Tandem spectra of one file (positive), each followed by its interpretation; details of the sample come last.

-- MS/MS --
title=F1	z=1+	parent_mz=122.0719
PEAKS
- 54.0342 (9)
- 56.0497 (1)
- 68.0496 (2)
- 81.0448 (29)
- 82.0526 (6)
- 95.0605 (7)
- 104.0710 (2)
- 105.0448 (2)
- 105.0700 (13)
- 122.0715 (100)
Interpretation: Composition C6H8N3+; not identified further. RT 8.9 min.
Peak assignments: 54.0342 = C3H4N+ (C3H4N2 lost); 56.0497 = C3H6N+ (C3H2N2 lost); 68.0496 = C4H6N+ (C2H2N2 lost); 81.0448 = C4H5N2+ (C2H3N lost); 95.0605 = C5H7N2+ (HCN lost); 105.0448 = C6H5N2+ (NH3 lost); 122.0715 = precursor

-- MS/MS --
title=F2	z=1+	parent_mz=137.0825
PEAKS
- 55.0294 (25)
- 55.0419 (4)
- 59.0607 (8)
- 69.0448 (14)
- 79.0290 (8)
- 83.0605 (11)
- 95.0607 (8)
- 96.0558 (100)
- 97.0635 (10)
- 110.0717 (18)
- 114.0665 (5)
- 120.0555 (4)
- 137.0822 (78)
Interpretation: Composition C6H9N4+; not identified further. RT 9.0 min.
Peak assignments: 55.0294 = C2H3N2+ (C4H6N2 lost); 59.0607 = C2H7N2+ (C4H2N2 lost); 69.0448 = C3H5N2+ (C3H4N2 lost); 79.0290 = C4H3N2+ (C2H6N2 lost); 83.0605 = C4H7N2+ (C2H2N2 lost); 95.0607 = C5H7N2+ (CH2N2 lost); 96.0558 = C4H6N3+ (C2H3N lost); 110.0717 = C5H8N3+ (HCN lost); 120.0555 = C6H6N3+ (NH3 lost); 137.0822 = precursor

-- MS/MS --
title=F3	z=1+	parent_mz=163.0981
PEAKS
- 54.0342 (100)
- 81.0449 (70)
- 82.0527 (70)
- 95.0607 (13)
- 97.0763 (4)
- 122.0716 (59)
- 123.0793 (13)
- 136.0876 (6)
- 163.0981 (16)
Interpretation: Composition C8H11N4+; not identified further. RT 9.0 min.
Peak assignments: 54.0342 = C3H4N+; 81.0449 = C4H5N2+ (C4H6N2 lost); 95.0607 = C5H7N2+ (C3H4N2 lost); 97.0763 = C5H9N2+ (C3H2N2 lost); 122.0716 = C6H8N3+ (C2H3N lost); 123.0793 = C6H9N3+•; 136.0876 = C7H10N3+ (HCN lost); 163.0981 = precursor

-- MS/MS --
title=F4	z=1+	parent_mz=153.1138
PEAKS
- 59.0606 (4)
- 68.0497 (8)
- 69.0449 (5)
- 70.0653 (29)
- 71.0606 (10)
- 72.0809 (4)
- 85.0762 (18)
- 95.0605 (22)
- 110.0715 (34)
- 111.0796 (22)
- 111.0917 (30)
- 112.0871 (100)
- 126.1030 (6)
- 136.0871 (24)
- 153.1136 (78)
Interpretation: Composition C7H13N4+; not identified further. RT 9.0 min.
Peak assignments: 59.0606 = C2H7N2+ (C5H6N2 lost); 68.0497 = C4H6N+ (C3H7N3 lost); 69.0449 = C3H5N2+ (C4H8N2 lost); 70.0653 = C4H8N+ (C3H5N3 lost); 71.0606 = C3H7N2+ (C4H6N2 lost); 72.0809 = C4H10N+ (C3H3N3 lost); 85.0762 = C4H9N2+ (C3H4N2 lost); 95.0605 = C5H7N2+ (C2H6N2 lost); 110.0715 = C5H8N3+ (C2H5N lost); 111.0917 = C6H11N2+ (CH2N2 lost); 112.0871 = C5H10N3+ (C2H3N lost); 126.1030 = C6H12N3+ (HCN lost); 136.0871 = C7H10N3+ (NH3 lost); 153.1136 = precursor

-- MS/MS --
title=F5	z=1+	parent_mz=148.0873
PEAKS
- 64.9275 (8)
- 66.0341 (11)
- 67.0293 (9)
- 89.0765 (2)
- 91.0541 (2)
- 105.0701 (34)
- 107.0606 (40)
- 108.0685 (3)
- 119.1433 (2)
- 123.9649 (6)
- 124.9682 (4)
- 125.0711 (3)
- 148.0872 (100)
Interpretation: Composition C8H10N3+; not identified further. RT 9.0 min.
Peak assignments: 66.0341 = C4H4N+ (C4H6N2 lost); 67.0293 = C3H3N2+ (C5H7N lost); 91.0541 = C7H7+ (CH3N3 lost); 107.0606 = C6H7N2+ (C2H3N lost); 148.0872 = precursor

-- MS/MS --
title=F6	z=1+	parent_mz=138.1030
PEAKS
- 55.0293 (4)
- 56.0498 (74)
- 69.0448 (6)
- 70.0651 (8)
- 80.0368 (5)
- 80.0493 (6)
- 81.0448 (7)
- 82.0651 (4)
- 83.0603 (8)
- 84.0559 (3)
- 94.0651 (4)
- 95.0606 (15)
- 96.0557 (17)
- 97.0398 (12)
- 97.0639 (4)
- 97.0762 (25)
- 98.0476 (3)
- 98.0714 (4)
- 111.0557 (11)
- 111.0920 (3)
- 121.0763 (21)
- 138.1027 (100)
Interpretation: Composition C7H12N3+; not identified further. RT 9.0 min.
Peak assignments: 55.0293 = C2H3N2+ (C5H9N lost); 56.0498 = C3H6N+ (C4H6N2 lost); 69.0448 = C3H5N2+ (C4H7N lost); 70.0651 = C4H8N+ (C3H4N2 lost); 80.0493 = C5H6N+ (C2H6N2 lost); 81.0448 = C4H5N2+ (C3H7N lost); 82.0651 = C5H8N+ (C2H4N2 lost); 83.0603 = C4H7N2+ (C3H5N lost); 84.0559 = C3H6N3+ (C4H6 lost); 94.0651 = C6H8N+ (CH4N2 lost); 95.0606 = C5H7N2+ (C2H5N lost); 96.0557 = C4H6N3+ (C3H6 lost); 97.0762 = C5H9N2+ (C2H3N lost); 98.0714 = C4H8N3+ (C3H4 lost); 111.0920 = C6H11N2+ (HCN lost); 121.0763 = C7H9N2+ (NH3 lost); 138.1027 = precursor

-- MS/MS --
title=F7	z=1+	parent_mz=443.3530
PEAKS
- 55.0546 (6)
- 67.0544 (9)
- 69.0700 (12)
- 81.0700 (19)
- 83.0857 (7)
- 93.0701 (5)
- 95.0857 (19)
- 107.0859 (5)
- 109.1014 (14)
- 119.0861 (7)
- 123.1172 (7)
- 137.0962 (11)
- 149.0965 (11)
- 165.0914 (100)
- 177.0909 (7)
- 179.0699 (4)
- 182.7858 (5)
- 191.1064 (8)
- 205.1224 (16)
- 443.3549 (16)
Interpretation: Composition C29H47O3+; not identified further. Likely class: Prenol lipids. RT 9.0 min.
Ranked candidates: 13'-carboxy-alpha-tocopherol, Cc1c(C)c2c(c(C)c1O)CCC(C)(CCCC(C)CCCC(C)CCCC(C)C(=O)O)O2 as [M+H-H2O]+: 0.17; CC(C)=CCCC(C)=CCCC(C)=CCCC(C)(O)CCc1c(C)c(O)c(C)c(C)c1O as [M+H]+: 0.06; CC(C=O)=CCCC(C)CCCC(C)CCCC1(C)CCc2c(C)c(O)c(C)c(C)c2O1 as [M+H]+ (in silico): 0.04; not listed: 0.73
Peak assignments: 55.0546 = C4H7+; 67.0544 = C5H7+; 69.0700 = C5H9+; 81.0700 = C6H9+; 83.0857 = C6H11+; 93.0701 = C7H9+; 95.0857 = C7H11+; 107.0859 = C8H11+; 109.1014 = C8H13+; 119.0861 = C9H11+; 123.1172 = C9H15+; 137.0962 = C9H13O+; 149.0965 = C10H13O+; 165.0914 = C10H13O2+; 177.0909 = C11H13O2+; 179.0699 = C10H11O3+; 191.1064 = C12H15O2+; 205.1224 = C13H17O2+; 443.3549 = precursor

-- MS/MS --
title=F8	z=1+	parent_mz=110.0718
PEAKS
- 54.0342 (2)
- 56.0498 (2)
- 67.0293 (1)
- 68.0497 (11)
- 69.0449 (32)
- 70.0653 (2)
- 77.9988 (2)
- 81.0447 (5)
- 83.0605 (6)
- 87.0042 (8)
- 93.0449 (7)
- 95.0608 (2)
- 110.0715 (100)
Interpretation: Composition C5H8N3+; not identified further. RT 9.0 min.
Peak assignments: 54.0342 = C3H4N+ (C2H4N2 lost); 56.0498 = C3H6N+ (C2H2N2 lost); 67.0293 = C3H3N2+ (C2H5N lost); 68.0497 = C4H6N+ (CH2N2 lost); 69.0449 = C3H5N2+ (C2H3N lost); 70.0653 = C4H8N+ (CN2 lost); 81.0447 = C4H5N2+ (CH3N lost); 83.0605 = C4H7N2+ (HCN lost); 93.0449 = C5H5N2+ (NH3 lost); 110.0715 = precursor

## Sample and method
Species: Mus musculus
Acquired on: Q Exactive
Title: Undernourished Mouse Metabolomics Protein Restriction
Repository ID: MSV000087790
